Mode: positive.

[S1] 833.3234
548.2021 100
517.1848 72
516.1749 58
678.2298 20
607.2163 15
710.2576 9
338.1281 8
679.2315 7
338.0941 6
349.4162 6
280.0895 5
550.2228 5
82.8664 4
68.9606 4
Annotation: No confident match or formula. It comes off at 360 s.

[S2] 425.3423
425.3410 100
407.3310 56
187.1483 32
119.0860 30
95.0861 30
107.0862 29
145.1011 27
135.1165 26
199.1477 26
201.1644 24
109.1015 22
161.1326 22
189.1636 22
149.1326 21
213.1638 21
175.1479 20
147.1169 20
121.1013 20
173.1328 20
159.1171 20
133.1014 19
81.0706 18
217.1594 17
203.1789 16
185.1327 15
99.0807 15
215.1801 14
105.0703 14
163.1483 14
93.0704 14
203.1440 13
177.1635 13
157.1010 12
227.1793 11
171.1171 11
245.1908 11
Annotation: The ion is C29H45O2+. (p = 1.00). It comes off at 361 s.
Peaks:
  81.0706: C6H9+
  93.0704: C7H9+
  95.0861: C7H11+
  99.0807: C6H11O+
  105.0703: C8H9+
  107.0862: C8H11+
  109.1015: C8H13+
  119.0860: C9H11+
  121.1013: C9H13+
  133.1014: C10H13+
  135.1165: C10H15+
  145.1011: C11H13+
  147.1169: C11H15+
  149.1326: C11H17+
  157.1010: C12H13+
  159.1171: C12H15+
  161.1326: C12H17+
  163.1483: C12H19+
  171.1171: C13H15+
  173.1328: C13H17+
  175.1479: C13H19+
  177.1635: C13H21+
  185.1327: C14H17+
  187.1483: C14H19+
  189.1636: C14H21+
  199.1477: C15H19+
  201.1644: C15H21+
  203.1440: C14H19O+
  203.1789: C15H23+
  213.1638: C16H21+
  215.1801: C16H23+
  217.1594: C15H21O+
  227.1793: C17H23+
  245.1908: C17H25O+
  407.3310: C29H43O+ loss of H2O
  425.3410: C29H45O2+ (precursor)

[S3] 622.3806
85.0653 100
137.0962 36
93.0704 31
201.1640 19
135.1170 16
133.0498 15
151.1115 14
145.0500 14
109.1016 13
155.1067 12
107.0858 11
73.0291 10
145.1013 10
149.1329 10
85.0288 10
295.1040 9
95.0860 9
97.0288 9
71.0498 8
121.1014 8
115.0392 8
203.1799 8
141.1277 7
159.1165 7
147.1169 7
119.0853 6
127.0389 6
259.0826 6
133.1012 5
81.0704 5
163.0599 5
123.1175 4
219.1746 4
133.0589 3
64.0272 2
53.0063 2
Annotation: Ion C30H56NO12+, likely [M+NH4]+ of C30H52O12; structure open. (p = 0.92). It comes off at 362 s.
Peaks:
  71.0498: C4H7O+
  73.0291: C3H5O2+
  81.0704: C6H9+
  85.0288: C4H5O2+
  85.0653: C5H9O+
  93.0704: C7H9+
  95.0860: C7H11+
  97.0288: C5H5O2+
  107.0858: C8H11+
  109.1016: C8H13+
  115.0392: C5H7O3+
  119.0853: C9H11+
  121.1014: C9H13+
  127.0389: C6H7O3+
  133.0498: C5H9O4+
  133.1012: C10H13+
  135.1170: C10H15+
  137.0962: C9H13O+
  141.1277: C9H17O+
  145.0500: C6H9O4+
  145.1013: C11H13+
  147.1169: C11H15+
  149.1329: C11H17+
  151.1115: C10H15O+
  155.1067: C9H15O2+
  159.1165: C12H15+
  163.0599: C6H11O5+
  201.1640: C15H21+
  203.1799: C15H23+

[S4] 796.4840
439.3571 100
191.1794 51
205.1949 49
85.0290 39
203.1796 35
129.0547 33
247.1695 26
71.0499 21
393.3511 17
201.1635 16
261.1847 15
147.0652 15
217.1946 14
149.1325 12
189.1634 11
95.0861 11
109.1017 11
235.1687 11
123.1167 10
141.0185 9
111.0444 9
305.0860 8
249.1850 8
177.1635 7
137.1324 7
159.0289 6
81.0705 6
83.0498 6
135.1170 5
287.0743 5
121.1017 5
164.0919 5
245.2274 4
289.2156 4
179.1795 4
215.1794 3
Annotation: Ion C42H70NO13+, likely [M+NH4]+ of C42H66O13; structure open. (p = 0.99). It comes off at 366 s.
Peaks:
  71.0499: C4H7O+
  81.0705: C6H9+
  83.0498: C5H7O+
  85.0290: C4H5O2+
  95.0861: C7H11+
  109.1017: C8H13+
  111.0444: C6H7O2+
  121.1017: C9H13+
  123.1167: C9H15+
  129.0547: C6H9O3+
  135.1170: C10H15+
  137.1324: C10H17+
  141.0185: C6H5O4+
  147.0652: C6H11O4+
  149.1325: C11H17+
  159.0289: C6H7O5+
  164.0919: C6H14NO4+
  177.1635: C13H21+
  189.1634: C14H21+
  191.1794: C14H23+
  201.1635: C15H21+
  203.1796: C15H23+
  205.1949: C15H25+
  217.1946: C16H25+
  235.1687: C15H23O2+
  247.1695: C16H23O2+
  249.1850: C16H25O2+
  261.1847: C17H25O2+
  289.2156: C19H29O2+
  305.0860: C12H17O9+
  393.3511: C29H45+
  439.3571: C30H47O2+
Possible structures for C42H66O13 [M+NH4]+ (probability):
  CC1OC(OC2C(OC3CCC4(C)C(CCC5(C)C4CC=C4C6CC(C)(C)CCC6(C(=O)O)CCC45C)C3(C)C)OC(C(=O)O)C(O)C2O)C(O)C(O)C1O (in silico): 0.08
  CC1OC(OC2C(O)C(OC3CCC4(C)C(CCC5(C)C4CC=C4C6CC(C)(C)CCC6(C(=O)O)CCC45C)C3(C)C)OC(C(=O)O)C2O)C(O)C(O)C1O: 0.06
  CC1OC(OC2C(C(=O)O)OC(OC3CCC4(C)C(CCC5(C)C4CC=C4C6CC(C)(C)CCC6(C(=O)O)CCC45C)C3(C)C)C(O)C2O)C(O)C(O)C1O: 0.03
  none of these: 0.83

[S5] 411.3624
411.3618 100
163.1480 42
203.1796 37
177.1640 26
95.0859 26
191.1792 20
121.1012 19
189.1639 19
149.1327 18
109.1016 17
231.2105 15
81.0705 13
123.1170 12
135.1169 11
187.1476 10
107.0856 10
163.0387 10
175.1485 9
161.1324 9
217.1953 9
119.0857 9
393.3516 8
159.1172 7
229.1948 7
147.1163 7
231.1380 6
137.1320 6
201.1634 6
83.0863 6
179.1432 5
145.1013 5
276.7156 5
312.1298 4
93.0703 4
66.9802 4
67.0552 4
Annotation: The ion is C29H47O+. (p = 1.00). It comes off at 366 s.
Peaks:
  67.0552: C5H7+
  81.0705: C6H9+
  83.0863: C6H11+
  93.0703: C7H9+
  95.0859: C7H11+
  107.0856: C8H11+
  109.1016: C8H13+
  119.0857: C9H11+
  121.1012: C9H13+
  123.1170: C9H15+
  135.1169: C10H15+
  137.1320: C10H17+
  145.1013: C11H13+
  147.1163: C11H15+
  149.1327: C11H17+
  159.1172: C12H15+
  161.1324: C12H17+
  163.1480: C12H19+
  175.1485: C13H19+
  177.1640: C13H21+
  179.1432: C12H19O+
  187.1476: C14H19+
  189.1639: C14H21+
  191.1792: C14H23+
  201.1634: C15H21+
  203.1796: C15H23+
  217.1953: C16H25+
  229.1948: C17H25+
  231.2105: C17H27+
  393.3516: C29H45+ loss of H2O
  411.3618: C29H47O+ (precursor)

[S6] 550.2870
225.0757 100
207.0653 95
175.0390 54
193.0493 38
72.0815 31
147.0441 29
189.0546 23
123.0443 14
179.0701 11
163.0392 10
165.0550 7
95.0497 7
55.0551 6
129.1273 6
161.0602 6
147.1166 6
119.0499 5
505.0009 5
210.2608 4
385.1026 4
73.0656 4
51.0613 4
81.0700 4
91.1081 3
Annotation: The ion is C25H44NO12+. (p = 0.95). It comes off at 367 s.
Peaks:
  55.0551: C4H7+
  73.0656: C4H9O+
  95.0497: C6H7O+
  119.0499: C8H7O+
  123.0443: C7H7O2+
  129.1273: C8H17O+
  147.0441: C9H7O2+
  147.1166: C11H15+
  161.0602: C10H9O2+
  163.0392: C9H7O3+
  165.0550: C9H9O3+
  175.0390: C10H7O3+
  179.0701: C10H11O3+
  189.0546: C11H9O3+
  193.0493: C10H9O4+
  207.0653: C11H11O4+
  225.0757: C11H13O5+

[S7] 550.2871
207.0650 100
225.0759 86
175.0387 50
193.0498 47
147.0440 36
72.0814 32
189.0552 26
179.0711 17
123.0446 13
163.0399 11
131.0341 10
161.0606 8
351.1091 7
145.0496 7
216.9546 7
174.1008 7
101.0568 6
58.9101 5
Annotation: The ion is C25H44NO12+. (p = 0.95). It comes off at 368 s.
Peaks:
  123.0446: C7H7O2+
  131.0341: C5H7O4+
  145.0496: C6H9O4+
  147.0440: C9H7O2+
  161.0606: C10H9O2+
  163.0399: C9H7O3+
  175.0387: C10H7O3+
  179.0711: C10H11O3+
  189.0552: C11H9O3+
  193.0498: C10H9O4+
  207.0650: C11H11O4+
  225.0759: C11H13O5+

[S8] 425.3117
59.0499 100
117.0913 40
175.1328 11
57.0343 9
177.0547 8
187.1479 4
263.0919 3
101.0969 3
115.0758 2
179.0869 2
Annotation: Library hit: PPG (7); C21H44O8; [M+H]+; CC(O)COC(C)COC(C)COC(C)COC(C)COC(C)COC(C)CO. It comes off at 370 s.
Peaks:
  57.0343: C3H5O+
  59.0499: C3H7O+
  115.0758: C6H11O2+
  117.0913: C6H13O2+
  175.1328: C9H19O3+

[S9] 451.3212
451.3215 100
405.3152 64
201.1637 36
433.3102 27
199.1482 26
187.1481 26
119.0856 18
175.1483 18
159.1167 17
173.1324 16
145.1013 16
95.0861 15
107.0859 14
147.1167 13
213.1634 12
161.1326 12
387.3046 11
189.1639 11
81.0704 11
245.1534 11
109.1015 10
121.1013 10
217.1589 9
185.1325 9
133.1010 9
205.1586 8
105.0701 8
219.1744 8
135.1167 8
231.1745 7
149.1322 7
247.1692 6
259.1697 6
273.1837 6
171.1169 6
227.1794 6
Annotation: The ion is C30H43O3+. Class: Prenol lipids. (p = 1.00). It comes off at 372 s.
Peaks:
  81.0704: C6H9+
  95.0861: C7H11+
  105.0701: C8H9+
  107.0859: C8H11+
  109.1015: C8H13+
  119.0856: C9H11+
  121.1013: C9H13+
  133.1010: C10H13+
  135.1167: C10H15+
  145.1013: C11H13+
  147.1167: C11H15+
  149.1322: C11H17+
  159.1167: C12H15+
  161.1326: C12H17+
  171.1169: C13H15+
  173.1324: C13H17+
  175.1483: C13H19+
  185.1325: C14H17+
  187.1481: C14H19+
  189.1639: C14H21+
  199.1482: C15H19+
  201.1637: C15H21+
  205.1586: C14H21O+
  213.1634: C16H21+
  217.1589: C15H21O+
  219.1744: C15H23O+
  227.1794: C17H23+
  231.1745: C16H23O+
  245.1534: C16H21O2+
  247.1692: C16H23O2+
  259.1697: C17H23O2+
  387.3046: C29H39+ loss of CH2O2 + H2O
  405.3152: C29H41O+ loss of CH2O2
  433.3102: C30H41O2+ loss of H2O
  451.3215: C30H43O3+ (precursor)

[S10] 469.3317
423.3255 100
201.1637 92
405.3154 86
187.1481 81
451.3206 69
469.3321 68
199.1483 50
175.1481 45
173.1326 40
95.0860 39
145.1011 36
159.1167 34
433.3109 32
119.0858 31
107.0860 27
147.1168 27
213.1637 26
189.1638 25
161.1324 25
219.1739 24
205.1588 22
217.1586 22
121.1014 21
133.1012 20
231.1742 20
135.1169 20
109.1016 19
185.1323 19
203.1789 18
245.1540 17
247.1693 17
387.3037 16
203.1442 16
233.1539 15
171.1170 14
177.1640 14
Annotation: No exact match. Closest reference: Asiatic Acid, CC1CCC2(C(=O)O)CCC3(C)C(=CCC4C5(C)CC(O)C(O)C(C)(CO)C5CCC43C)C2C1C ([M+H-H2O]+ 471.3469), shifted by -2.0157 (-H2). That gives C30H45O4+. Treat the relationship as a lead only. It comes off at 372 s.
Peaks:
  95.0860: C7H11+
  107.0860: C8H11+
  109.1016: C8H13+
  119.0858: C9H11+
  121.1014: C9H13+
  133.1012: C10H13+
  135.1169: C10H15+
  145.1011: C11H13+
  147.1168: C11H15+
  159.1167: C12H15+
  161.1324: C12H17+
  171.1170: C13H15+
  173.1326: C13H17+
  175.1481: C13H19+
  177.1640: C13H21+
  185.1323: C14H17+
  187.1481: C14H19+
  189.1638: C14H21+
  199.1483: C15H19+
  201.1637: C15H21+
  203.1789: C15H23+
  205.1588: C14H21O+
  213.1637: C16H21+
  217.1586: C15H21O+
  219.1739: C15H23O+
  245.1540: C16H21O2+
  247.1693: C16H23O2+
  405.3154: C29H41O+ loss of CH2O2 + H2O
  423.3255: C29H43O2+ loss of CH2O2
  433.3109: C30H41O2+ loss of 2 H2O
  451.3206: C30H43O3+ loss of H2O
  469.3321: C30H45O4+ (precursor)

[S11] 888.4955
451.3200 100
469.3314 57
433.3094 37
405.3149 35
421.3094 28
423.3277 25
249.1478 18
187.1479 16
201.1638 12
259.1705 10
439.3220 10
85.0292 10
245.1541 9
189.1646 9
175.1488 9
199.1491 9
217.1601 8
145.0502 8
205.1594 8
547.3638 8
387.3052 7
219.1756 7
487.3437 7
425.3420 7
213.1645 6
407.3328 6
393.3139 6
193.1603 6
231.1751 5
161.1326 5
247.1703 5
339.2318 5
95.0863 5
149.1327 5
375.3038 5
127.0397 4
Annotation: Ion C44H74NO17+, likely [M+NH4]+ of C44H70O17; structure open. (p = 0.99). It comes off at 373 s.
Peaks:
  85.0292: C4H5O2+
  95.0863: C7H11+
  127.0397: C6H7O3+
  145.0502: C6H9O4+
  149.1327: C11H17+
  161.1326: C12H17+
  175.1488: C13H19+
  187.1479: C14H19+
  189.1646: C14H21+
  199.1491: C15H19+
  201.1638: C15H21+
  205.1594: C14H21O+
  213.1645: C16H21+
  231.1751: C16H23O+
  245.1541: C16H21O2+
  249.1478: C15H21O3+
  339.2318: C23H31O2+
  375.3038: C28H39+
  387.3052: C29H39+
  393.3139: C28H41O+
  405.3149: C29H41O+
  421.3094: C29H41O2+
  425.3420: C29H45O2+
  433.3094: C30H41O2+
  439.3220: C29H43O3+
  451.3200: C30H43O3+
  469.3314: C30H45O4+
  547.3638: C32H51O7+

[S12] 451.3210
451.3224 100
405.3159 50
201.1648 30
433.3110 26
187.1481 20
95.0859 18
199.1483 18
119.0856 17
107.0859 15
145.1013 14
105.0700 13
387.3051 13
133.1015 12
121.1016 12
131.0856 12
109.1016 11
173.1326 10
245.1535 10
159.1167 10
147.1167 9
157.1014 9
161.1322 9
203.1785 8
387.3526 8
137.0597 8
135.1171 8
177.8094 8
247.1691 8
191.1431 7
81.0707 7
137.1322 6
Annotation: The ion is C30H43O3+. Class: Prenol lipids. (p = 1.00) Co-elutes with S10, which gives this ion as a fragment: possibly formed in the source. It comes off at 374 s.
Peaks:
  81.0707: C6H9+
  95.0859: C7H11+
  105.0700: C8H9+
  107.0859: C8H11+
  109.1016: C8H13+
  119.0856: C9H11+
  121.1016: C9H13+
  131.0856: C10H11+
  133.1015: C10H13+
  135.1171: C10H15+
  137.0597: C8H9O2+
  137.1322: C10H17+
  145.1013: C11H13+
  147.1167: C11H15+
  157.1014: C12H13+
  159.1167: C12H15+
  161.1322: C12H17+
  173.1326: C13H17+
  187.1481: C14H19+
  191.1431: C13H19O+
  199.1483: C15H19+
  201.1648: C15H21+
  203.1785: C15H23+
  245.1535: C16H21O2+
  247.1691: C16H23O2+
  387.3051: C29H39+ loss of CH2O2 + H2O
  405.3159: C29H41O+ loss of CH2O2
  433.3110: C30H41O2+ loss of H2O
  451.3224: C30H43O3+ (precursor)

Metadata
Species: Gardenia jasminoides
Instrument: Orbitrap Fusion
Material: leaf
Setting: botanical garden, adult live plants
Dataset: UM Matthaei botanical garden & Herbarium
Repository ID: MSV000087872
